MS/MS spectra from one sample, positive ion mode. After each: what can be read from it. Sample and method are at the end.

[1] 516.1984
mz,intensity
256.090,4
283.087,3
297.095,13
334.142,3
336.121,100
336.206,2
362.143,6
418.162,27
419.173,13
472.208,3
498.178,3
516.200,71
Likely formula C28H31NO7 ([M+Na]+, ion C28H31NNaO7+). RT 301 s.
Annotated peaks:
516.200 C28H31NNaO7+ precursor
419.173 C25H25NO5+•

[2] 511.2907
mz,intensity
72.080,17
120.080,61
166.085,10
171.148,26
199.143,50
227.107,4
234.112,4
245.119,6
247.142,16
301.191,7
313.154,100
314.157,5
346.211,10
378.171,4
Likely formula C28H38N4O5 ([M+H]+, ion C28H39N4O5+). RT 302 s.
Annotated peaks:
346.211 C19H28N3O3+
313.154 C18H21N2O3+
301.191 C18H25N2O2+
247.142 C14H19N2O2+
234.112 C13H16NO3+
227.107 C15H15O2+
199.143 C10H19N2O2+
171.148 C9H19N2O+
120.080 C8H10N+
72.080 C4H10N+
Candidates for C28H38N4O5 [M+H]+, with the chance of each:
20% CC(C)C(N)C(=O)NC(C(=O)NC(Cc1ccccc1)C(=O)NC(Cc1ccccc1)C(=O)O)C(C)C (in silico)
3% Bilaid A, CC(C)C(NC(=O)C(N)Cc1ccccc1)C(=O)NC(C(=O)NC(Cc1ccccc1)C(=O)O)C(C)C
77% not listed

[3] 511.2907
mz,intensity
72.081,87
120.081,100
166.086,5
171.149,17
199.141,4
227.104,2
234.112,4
The ion is C28H39N4O5+. RT 302 s.
Annotated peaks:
234.112 C13H16NO3+
171.149 C9H19N2O+
166.086 C9H12NO2+
120.081 C8H10N+
72.081 C4H10N+

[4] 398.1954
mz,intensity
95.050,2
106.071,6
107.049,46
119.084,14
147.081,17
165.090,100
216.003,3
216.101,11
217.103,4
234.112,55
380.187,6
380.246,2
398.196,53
The ion is C23H28NO5+. May be an in-source fragment. RT 302 s.
Annotated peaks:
398.196 C23H28NO5+ precursor
380.187 C23H26NO4+ (H2O lost)
234.112 C13H16NO3+
216.101 C13H14NO2+
165.090 C10H13O2+
147.081 C10H11O+
107.049 C7H7O+

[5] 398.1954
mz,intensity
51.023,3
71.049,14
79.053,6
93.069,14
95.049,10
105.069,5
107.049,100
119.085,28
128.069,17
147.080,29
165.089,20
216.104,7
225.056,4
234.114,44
The ion is C23H28NO5+. May be an in-source fragment. RT 302 s.
Annotated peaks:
147.080 C10H11O+
119.085 C9H11+
107.049 C7H7O+
105.069 C8H9+
95.049 C6H7O+
93.069 C7H9+
79.053 C6H7+
71.049 C4H7O+

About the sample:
Sample origin: Penicillium atrosanguineum
Mass spectrometer: 6545 Q-TOF LC/MS
Preparation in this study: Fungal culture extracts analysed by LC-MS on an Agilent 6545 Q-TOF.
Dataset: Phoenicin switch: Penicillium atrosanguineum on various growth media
